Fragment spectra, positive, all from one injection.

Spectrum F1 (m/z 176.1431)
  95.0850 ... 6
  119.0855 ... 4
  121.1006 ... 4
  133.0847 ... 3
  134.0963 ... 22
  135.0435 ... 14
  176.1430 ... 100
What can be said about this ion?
Composition C12H18N+; not identified further. Observed at 6.3 min.
Peaks: m/z 95.0850 C7H11+ (loss of C5H7N); m/z 119.0855 C9H11+ (loss of C3H7N); m/z 121.1006 C9H13+ (loss of C3H5N); m/z 134.0963 C9H12N+ (loss of C3H6); m/z 176.1430 precursor

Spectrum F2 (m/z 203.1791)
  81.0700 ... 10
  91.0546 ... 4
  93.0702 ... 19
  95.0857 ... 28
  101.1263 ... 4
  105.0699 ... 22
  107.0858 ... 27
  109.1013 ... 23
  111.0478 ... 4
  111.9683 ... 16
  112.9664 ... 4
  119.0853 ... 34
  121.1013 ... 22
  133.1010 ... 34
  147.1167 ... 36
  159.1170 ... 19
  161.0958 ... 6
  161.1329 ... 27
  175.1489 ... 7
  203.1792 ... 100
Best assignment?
Composition C15H23+; not identified further. Observed at 6.3 min.
Peaks: m/z 81.0700 C6H9+; m/z 91.0546 C7H7+; m/z 93.0702 C7H9+; m/z 95.0857 C7H11+; m/z 105.0699 C8H9+ (loss of C7H14); m/z 107.0858 C8H11+ (loss of C7H12); m/z 109.1013 C8H13+ (loss of C7H10); m/z 119.0853 C9H11+ (loss of C6H12); m/z 121.1013 C9H13+ (loss of C6H10); m/z 133.1010 C10H13+ (loss of C5H10); m/z 147.1167 C11H15+ (loss of C4H8); m/z 159.1170 C12H15+ (loss of C3H8); m/z 161.1329 C12H17+ (loss of C3H6); m/z 203.1792 precursor

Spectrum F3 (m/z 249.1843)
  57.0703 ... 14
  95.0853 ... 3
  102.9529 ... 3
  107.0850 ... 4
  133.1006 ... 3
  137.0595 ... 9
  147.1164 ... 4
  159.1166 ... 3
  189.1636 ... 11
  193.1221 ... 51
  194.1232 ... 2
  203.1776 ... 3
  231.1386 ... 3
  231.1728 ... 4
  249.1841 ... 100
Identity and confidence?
Composition C16H25O2+; not identified further. Observed at 6.3 min.
Peaks: m/z 57.0703 C4H9+; m/z 95.0853 C7H11+; m/z 107.0850 C8H11+; m/z 133.1006 C10H13+; m/z 137.0595 C8H9O2+; m/z 147.1164 C11H15+; m/z 159.1166 C12H15+ (loss of C4H10O2); m/z 189.1636 C14H21+ (loss of C2H4O2); m/z 193.1221 C12H17O2+ (loss of C4H8); m/z 249.1841 precursor

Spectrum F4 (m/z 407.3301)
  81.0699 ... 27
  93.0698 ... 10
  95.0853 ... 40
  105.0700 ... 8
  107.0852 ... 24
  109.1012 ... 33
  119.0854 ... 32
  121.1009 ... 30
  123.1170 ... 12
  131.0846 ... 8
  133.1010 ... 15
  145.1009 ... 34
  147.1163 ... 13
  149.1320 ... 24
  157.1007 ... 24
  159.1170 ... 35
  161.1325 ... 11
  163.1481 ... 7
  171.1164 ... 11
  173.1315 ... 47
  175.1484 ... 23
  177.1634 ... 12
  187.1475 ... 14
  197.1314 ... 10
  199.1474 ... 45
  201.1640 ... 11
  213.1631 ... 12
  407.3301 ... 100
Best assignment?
Composition C29H43O+; not identified further. Observed at 6.4 min.
Peaks: m/z 81.0699 C6H9+; m/z 93.0698 C7H9+; m/z 95.0853 C7H11+; m/z 105.0700 C8H9+; m/z 107.0852 C8H11+; m/z 109.1012 C8H13+; m/z 119.0854 C9H11+; m/z 121.1009 C9H13+; m/z 123.1170 C9H15+; m/z 131.0846 C10H11+; m/z 133.1010 C10H13+; m/z 145.1009 C11H13+; m/z 147.1163 C11H15+; m/z 149.1320 C11H17+; m/z 157.1007 C12H13+; m/z 159.1170 C12H15+; m/z 161.1325 C12H17+; m/z 163.1481 C12H19+; m/z 171.1164 C13H15+; m/z 173.1315 C13H17+; m/z 175.1484 C13H19+; m/z 177.1634 C13H21+; m/z 187.1475 C14H19+; m/z 197.1314 C15H17+; m/z 199.1474 C15H19+; m/z 201.1640 C15H21+; m/z 213.1631 C16H21+; m/z 407.3301 precursor

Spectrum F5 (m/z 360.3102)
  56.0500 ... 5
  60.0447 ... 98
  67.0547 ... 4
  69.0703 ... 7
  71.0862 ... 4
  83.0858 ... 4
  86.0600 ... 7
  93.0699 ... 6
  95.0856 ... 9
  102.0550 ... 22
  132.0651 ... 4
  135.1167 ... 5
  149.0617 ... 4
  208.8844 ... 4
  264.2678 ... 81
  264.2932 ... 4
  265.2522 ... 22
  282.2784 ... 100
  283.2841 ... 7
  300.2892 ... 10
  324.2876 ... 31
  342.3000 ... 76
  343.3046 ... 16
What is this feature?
Lipid Cer 20:0;O3 (C20H41NO4, [M+H]+), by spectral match. (ceramide). Observed at 6.4 min.
Peaks: m/z 56.0500 C3H6N+; m/z 60.0447 C2H6NO+; m/z 67.0547 C5H7+; m/z 69.0703 C5H9+; m/z 71.0862 C5H11+; m/z 83.0858 C6H11+; m/z 86.0600 C4H8NO+; m/z 93.0699 C7H9+; m/z 95.0856 C7H11+; m/z 102.0550 C4H8NO2+; m/z 132.0651 C5H10NO3+; m/z 135.1167 C10H15+; m/z 264.2678 C18H34N+ (loss of C2H8O4); m/z 265.2522 C18H33O+ (loss of C2H9NO3); m/z 282.2784 C18H36NO+ (loss of C2H6O3); m/z 300.2892 C18H38NO2+ (loss of C2H4O2); m/z 342.3000 C20H40NO3+ (loss of H2O)

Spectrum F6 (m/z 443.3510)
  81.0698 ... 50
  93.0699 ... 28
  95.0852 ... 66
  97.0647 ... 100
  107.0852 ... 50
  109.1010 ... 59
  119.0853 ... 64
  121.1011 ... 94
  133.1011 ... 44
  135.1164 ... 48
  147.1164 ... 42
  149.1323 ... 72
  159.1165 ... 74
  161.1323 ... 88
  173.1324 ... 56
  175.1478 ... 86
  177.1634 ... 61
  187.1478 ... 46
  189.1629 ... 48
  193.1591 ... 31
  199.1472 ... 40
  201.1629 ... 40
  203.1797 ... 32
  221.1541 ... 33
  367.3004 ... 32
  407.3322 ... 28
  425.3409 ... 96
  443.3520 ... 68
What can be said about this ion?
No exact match. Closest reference: 22-Hydoxy-2-hopen-1-one, CC(C)(O)C1CCC2(C)C1CCC1(C)C2CCC2C3(C)C(=O)C=CC(C)(C)C3CCC21C ([M+H]+ 441.3727), shifted by +1.9793 (+O -CH2). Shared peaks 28, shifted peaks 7. Formula C29H46O3, [M+H]+. The formula is firmer than the structure. Observed at 6.4 min.
Peaks: m/z 81.0698 C6H9+; m/z 93.0699 C7H9+; m/z 95.0852 C7H11+; m/z 97.0647 C6H9O+; m/z 107.0852 C8H11+; m/z 109.1010 C8H13+; m/z 119.0853 C9H11+; m/z 121.1011 C9H13+; m/z 133.1011 C10H13+; m/z 135.1164 C10H15+; m/z 147.1164 C11H15+; m/z 149.1323 C11H17+; m/z 159.1165 C12H15+; m/z 161.1323 C12H17+; m/z 173.1324 C13H17+; m/z 175.1478 C13H19+; m/z 177.1634 C13H21+; m/z 187.1478 C14H19+; m/z 189.1629 C14H21+; m/z 193.1591 C13H21O+; m/z 199.1472 C15H19+; m/z 201.1629 C15H21+; m/z 203.1797 C15H23+; m/z 221.1541 C14H21O2+; m/z 367.3004 C26H39O+ (loss of C3H8O2); m/z 407.3322 C29H43O+ (loss of 2 H2O); m/z 425.3409 C29H45O2+ (loss of H2O); m/z 443.3520 precursor

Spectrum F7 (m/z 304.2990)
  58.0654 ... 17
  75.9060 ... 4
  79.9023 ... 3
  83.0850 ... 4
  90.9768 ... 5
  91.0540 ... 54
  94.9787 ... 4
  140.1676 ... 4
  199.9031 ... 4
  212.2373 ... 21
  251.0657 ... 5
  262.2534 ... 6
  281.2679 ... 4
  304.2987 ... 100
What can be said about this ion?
[M]+ of C21H38N: Benzododecinium, CCCCCCCCCCCC[N+](C)(C)Cc1ccccc1, or an isomer much like it. Likely class: Benzene and substituted derivatives. Observed at 6.4 min.
Peaks: m/z 58.0654 C3H8N+; m/z 83.0850 C6H11+; m/z 91.0540 C7H7+; m/z 212.2373 C14H30N+ (loss of C7H8); m/z 262.2534 C18H32N+ (loss of C3H6); m/z 304.2987 precursor
Chance of each structure for C21H38N [M]+: Benzododecinium, CCCCCCCCCCCC[N+](C)(C)Cc1ccccc1 0.93; none of these 0.07

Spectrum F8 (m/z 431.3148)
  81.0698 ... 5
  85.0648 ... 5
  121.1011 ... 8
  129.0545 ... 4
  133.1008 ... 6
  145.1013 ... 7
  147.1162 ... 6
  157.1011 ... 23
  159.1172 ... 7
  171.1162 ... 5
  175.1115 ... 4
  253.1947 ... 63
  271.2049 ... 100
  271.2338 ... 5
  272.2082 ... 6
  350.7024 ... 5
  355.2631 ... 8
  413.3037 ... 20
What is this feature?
Composition C27H43O4+; not identified further. Observed at 6.4 min.
Peaks: m/z 81.0698 C6H9+; m/z 85.0648 C5H9O+; m/z 121.1011 C9H13+; m/z 133.1008 C10H13+; m/z 145.1013 C11H13+; m/z 147.1162 C11H15+; m/z 157.1011 C12H13+; m/z 159.1172 C12H15+; m/z 171.1162 C13H15+; m/z 175.1115 C12H15O+; m/z 253.1947 C19H25+; m/z 271.2049 C19H27O+; m/z 355.2631 C24H35O2+ (loss of C3H8O2); m/z 413.3037 C27H41O3+ (loss of H2O)

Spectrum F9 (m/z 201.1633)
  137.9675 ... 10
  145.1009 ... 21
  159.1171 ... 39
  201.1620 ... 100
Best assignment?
Composition C15H21+; not identified further. Observed at 6.5 min.
Peaks: m/z 145.1009 C11H13+ (loss of C4H8); m/z 159.1171 C12H15+ (loss of C3H6); m/z 201.1620 precursor

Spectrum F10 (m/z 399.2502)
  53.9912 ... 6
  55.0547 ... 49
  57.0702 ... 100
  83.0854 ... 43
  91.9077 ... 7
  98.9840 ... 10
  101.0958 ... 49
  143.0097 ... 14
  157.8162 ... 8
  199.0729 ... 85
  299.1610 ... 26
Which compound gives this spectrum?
Tri(butoxyethyl)phosphate, CCCCOCCOP(=O)(OCCOCCCC)OCCOCCCC; C18H39O7P, [M+H]+. No standard was run. Observed at 6.5 min.
Peaks: m/z 55.0547 C4H7+; m/z 57.0702 C4H9+; m/z 83.0854 C6H11+; m/z 98.9840 H4O4P+; m/z 101.0958 C6H13O+; m/z 143.0097 C2H8O5P+; m/z 199.0729 C6H16O5P+; m/z 299.1610 C12H28O6P+
Chance of each structure for C18H39O7P [M+H]+: Tri(butoxyethyl)phosphate, CCCCOCCOP(=O)(OCCOCCCC)OCCOCCCC 0.97; none of these 0.03

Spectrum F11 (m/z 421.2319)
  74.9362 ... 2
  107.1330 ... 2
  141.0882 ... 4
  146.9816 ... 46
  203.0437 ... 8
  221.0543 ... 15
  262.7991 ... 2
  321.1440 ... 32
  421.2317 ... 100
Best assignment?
Likely formula C18H39O7P ([M+Na]+, ion C18H39NaO7P+). Likely class: Organic phosphoric acids and derivatives. Observed at 6.5 min.
Peaks: m/z 141.0882 C6H14NaO2+; m/z 146.9816 C2H5NaO4P+; m/z 203.0437 C6H13NaO4P+; m/z 221.0543 C6H15NaO5P+; m/z 321.1440 C12H27NaO6P+; m/z 421.2317 precursor
Chance of each structure for C18H39O7P [M+Na]+: Tri(butoxyethyl)phosphate, CCCCOCCOP(=O)(OCCOCCCC)OCCOCCCC 0.17; none of these 0.83

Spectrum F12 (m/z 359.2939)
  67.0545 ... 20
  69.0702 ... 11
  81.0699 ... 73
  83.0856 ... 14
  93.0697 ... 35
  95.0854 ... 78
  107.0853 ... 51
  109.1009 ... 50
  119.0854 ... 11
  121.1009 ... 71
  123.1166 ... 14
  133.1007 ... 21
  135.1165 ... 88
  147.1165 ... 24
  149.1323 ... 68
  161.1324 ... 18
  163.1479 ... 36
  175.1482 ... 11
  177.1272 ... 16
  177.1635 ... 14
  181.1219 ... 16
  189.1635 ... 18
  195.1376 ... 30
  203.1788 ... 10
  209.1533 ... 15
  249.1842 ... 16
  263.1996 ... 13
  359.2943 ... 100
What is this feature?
[M+H-H2O]+ of Lithocholic acid (C24H40O3); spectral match. CC(CCC(=O)O)C1CCC2C3CCC4CC(O)CCC4(C)C3CCC12C. Observed at 6.6 min.
Peaks: m/z 67.0545 C5H7+; m/z 69.0702 C5H9+; m/z 81.0699 C6H9+; m/z 83.0856 C6H11+; m/z 93.0697 C7H9+; m/z 95.0854 C7H11+; m/z 107.0853 C8H11+; m/z 109.1009 C8H13+; m/z 119.0854 C9H11+; m/z 121.1009 C9H13+; m/z 123.1166 C9H15+; m/z 133.1007 C10H13+; m/z 135.1165 C10H15+; m/z 147.1165 C11H15+; m/z 149.1323 C11H17+; m/z 161.1324 C12H17+; m/z 163.1479 C12H19+; m/z 175.1482 C13H19+; m/z 177.1272 C12H17O+; m/z 177.1635 C13H21+; m/z 181.1219 C11H17O2+; m/z 189.1635 C14H21+; m/z 195.1376 C12H19O2+; m/z 203.1788 C15H23+; m/z 209.1533 C13H21O2+; m/z 249.1842 C16H25O2+; m/z 263.1996 C17H27O2+ (loss of C7H12); m/z 359.2943 precursor

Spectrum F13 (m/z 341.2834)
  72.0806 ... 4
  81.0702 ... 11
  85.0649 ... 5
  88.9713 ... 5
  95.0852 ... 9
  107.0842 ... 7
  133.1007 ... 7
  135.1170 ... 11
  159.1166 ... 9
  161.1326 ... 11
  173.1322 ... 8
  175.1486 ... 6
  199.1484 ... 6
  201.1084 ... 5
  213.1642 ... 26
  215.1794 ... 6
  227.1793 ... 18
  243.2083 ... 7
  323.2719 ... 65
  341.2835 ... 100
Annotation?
Composition C24H37O+; not identified further. Likely class: Steroids and steroid derivatives. Observed at 6.6 min.
Peaks: m/z 81.0702 C6H9+; m/z 85.0649 C5H9O+; m/z 95.0852 C7H11+; m/z 133.1007 C10H13+; m/z 135.1170 C10H15+; m/z 159.1166 C12H15+; m/z 161.1326 C12H17+; m/z 173.1322 C13H17+; m/z 175.1486 C13H19+; m/z 199.1484 C15H19+; m/z 213.1642 C16H21+; m/z 215.1794 C16H23+; m/z 227.1793 C17H23+; m/z 323.2719 C24H35+ (loss of H2O); m/z 341.2835 precursor

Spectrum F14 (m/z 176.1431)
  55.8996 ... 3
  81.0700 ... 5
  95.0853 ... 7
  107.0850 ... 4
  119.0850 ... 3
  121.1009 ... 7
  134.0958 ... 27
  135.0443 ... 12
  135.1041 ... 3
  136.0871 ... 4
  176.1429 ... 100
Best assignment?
Composition C12H18N+; not identified further. Observed at 6.6 min.
Peaks: m/z 81.0700 C6H9+ (loss of C6H9N); m/z 95.0853 C7H11+ (loss of C5H7N); m/z 107.0850 C8H11+ (loss of C4H7N); m/z 119.0850 C9H11+ (loss of C3H7N); m/z 121.1009 C9H13+ (loss of C3H5N); m/z 134.0958 C9H12N+ (loss of C3H6); m/z 135.1041 C9H13N+•; m/z 176.1429 precursor

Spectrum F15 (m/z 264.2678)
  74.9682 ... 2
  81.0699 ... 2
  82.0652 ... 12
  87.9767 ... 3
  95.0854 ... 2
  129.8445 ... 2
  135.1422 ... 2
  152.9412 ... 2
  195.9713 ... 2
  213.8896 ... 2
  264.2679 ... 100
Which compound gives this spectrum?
Composition C18H34N+; not identified further. Observed at 6.8 min.
Peaks: m/z 81.0699 C6H9+; m/z 82.0652 C5H8N+; m/z 95.0854 C7H11+; m/z 264.2679 precursor

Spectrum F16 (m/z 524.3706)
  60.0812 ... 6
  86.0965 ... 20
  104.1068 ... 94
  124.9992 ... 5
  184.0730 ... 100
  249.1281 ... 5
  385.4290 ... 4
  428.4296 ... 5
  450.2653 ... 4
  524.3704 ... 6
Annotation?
LPC 18:0, C26H54NO7P, [M+H]+; lysophosphatidylcholine by its class-specific fragments. Observed at 6.9 min.
Peaks: m/z 60.0812 C3H10N+; m/z 86.0965 C5H12N+; m/z 104.1068 C5H14NO+; m/z 124.9992 C2H6O4P+; m/z 184.0730 C5H15NO4P+; m/z 524.3704 precursor

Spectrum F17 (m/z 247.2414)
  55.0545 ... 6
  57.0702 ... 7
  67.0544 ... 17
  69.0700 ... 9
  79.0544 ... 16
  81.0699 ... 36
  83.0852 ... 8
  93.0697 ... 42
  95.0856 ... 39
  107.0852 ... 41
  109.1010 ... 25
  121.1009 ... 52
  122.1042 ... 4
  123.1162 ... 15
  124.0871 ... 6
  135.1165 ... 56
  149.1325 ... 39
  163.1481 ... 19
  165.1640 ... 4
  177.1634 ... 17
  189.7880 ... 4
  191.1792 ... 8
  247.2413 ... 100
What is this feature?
Composition C18H31+; not identified further. Observed at 6.9 min.
Peaks: m/z 55.0545 C4H7+; m/z 57.0702 C4H9+; m/z 67.0544 C5H7+; m/z 69.0700 C5H9+; m/z 79.0544 C6H7+; m/z 81.0699 C6H9+; m/z 83.0852 C6H11+; m/z 93.0697 C7H9+; m/z 95.0856 C7H11+; m/z 107.0852 C8H11+; m/z 109.1010 C8H13+; m/z 121.1009 C9H13+; m/z 123.1162 C9H15+; m/z 135.1165 C10H15+; m/z 149.1325 C11H17+ (loss of C7H14); m/z 163.1481 C12H19+ (loss of C6H12); m/z 165.1640 C12H21+ (loss of C6H10); m/z 177.1634 C13H21+ (loss of C5H10); m/z 191.1792 C14H23+ (loss of C4H8); m/z 247.2413 precursor

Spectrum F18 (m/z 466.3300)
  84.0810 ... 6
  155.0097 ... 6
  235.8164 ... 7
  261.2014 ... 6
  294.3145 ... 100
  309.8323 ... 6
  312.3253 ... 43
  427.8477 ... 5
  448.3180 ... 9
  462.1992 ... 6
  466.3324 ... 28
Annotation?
Likely formula C23H48NO6P ([M+H]+, ion C23H49NO6P+). Likely class: Glycerophospholipids. Observed at 7.0 min.
Peaks: m/z 84.0810 C5H10N+; m/z 155.0097 C3H8O5P+; m/z 294.3145 C20H40N+; m/z 312.3253 C20H42NO+; m/z 448.3180 C23H47NO5P+ (loss of H2O); m/z 466.3324 precursor

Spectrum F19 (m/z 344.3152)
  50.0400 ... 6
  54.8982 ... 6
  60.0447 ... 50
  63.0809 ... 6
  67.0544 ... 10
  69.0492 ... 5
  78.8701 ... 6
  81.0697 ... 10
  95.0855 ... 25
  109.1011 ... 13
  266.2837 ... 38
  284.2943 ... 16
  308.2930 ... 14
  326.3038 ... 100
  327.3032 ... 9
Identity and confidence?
[M+H]+ of Cer 20:0;O2, C20H41NO3. Observed at 7.0 min.
Peaks: m/z 60.0447 C2H6NO+; m/z 67.0544 C5H7+; m/z 81.0697 C6H9+; m/z 95.0855 C7H11+; m/z 109.1011 C8H13+; m/z 266.2837 C18H36N+ (loss of C2H6O3); m/z 284.2943 C18H38NO+ (loss of C2H4O2); m/z 308.2930 C20H38NO+ (loss of 2 H2O); m/z 326.3038 C20H40NO2+ (loss of H2O)

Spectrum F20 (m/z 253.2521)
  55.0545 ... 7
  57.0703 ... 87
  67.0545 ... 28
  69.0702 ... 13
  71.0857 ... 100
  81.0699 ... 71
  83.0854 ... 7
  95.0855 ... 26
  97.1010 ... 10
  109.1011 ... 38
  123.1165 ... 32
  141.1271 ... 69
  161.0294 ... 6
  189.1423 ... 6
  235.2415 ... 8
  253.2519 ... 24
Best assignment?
Composition C17H33O+; not identified further. Likely class: Fatty Acyls. Observed at 7.2 min.
Peaks: m/z 55.0545 C4H7+; m/z 57.0703 C4H9+; m/z 67.0545 C5H7+; m/z 69.0702 C5H9+; m/z 71.0857 C5H11+; m/z 81.0699 C6H9+; m/z 83.0854 C6H11+; m/z 95.0855 C7H11+; m/z 97.1010 C7H13+; m/z 109.1011 C8H13+; m/z 123.1165 C9H15+; m/z 141.1271 C9H17O+; m/z 235.2415 C17H31+ (loss of H2O); m/z 253.2519 precursor

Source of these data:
Species: Rattus
Acquired on: Q Exactive
Preparation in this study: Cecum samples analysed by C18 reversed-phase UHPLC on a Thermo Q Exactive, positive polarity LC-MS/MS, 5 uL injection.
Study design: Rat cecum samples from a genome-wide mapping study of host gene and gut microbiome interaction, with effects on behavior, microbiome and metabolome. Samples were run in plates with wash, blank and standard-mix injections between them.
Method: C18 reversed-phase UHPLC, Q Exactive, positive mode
Material: cecum
Data set: SEED - Rat Cecum
Repository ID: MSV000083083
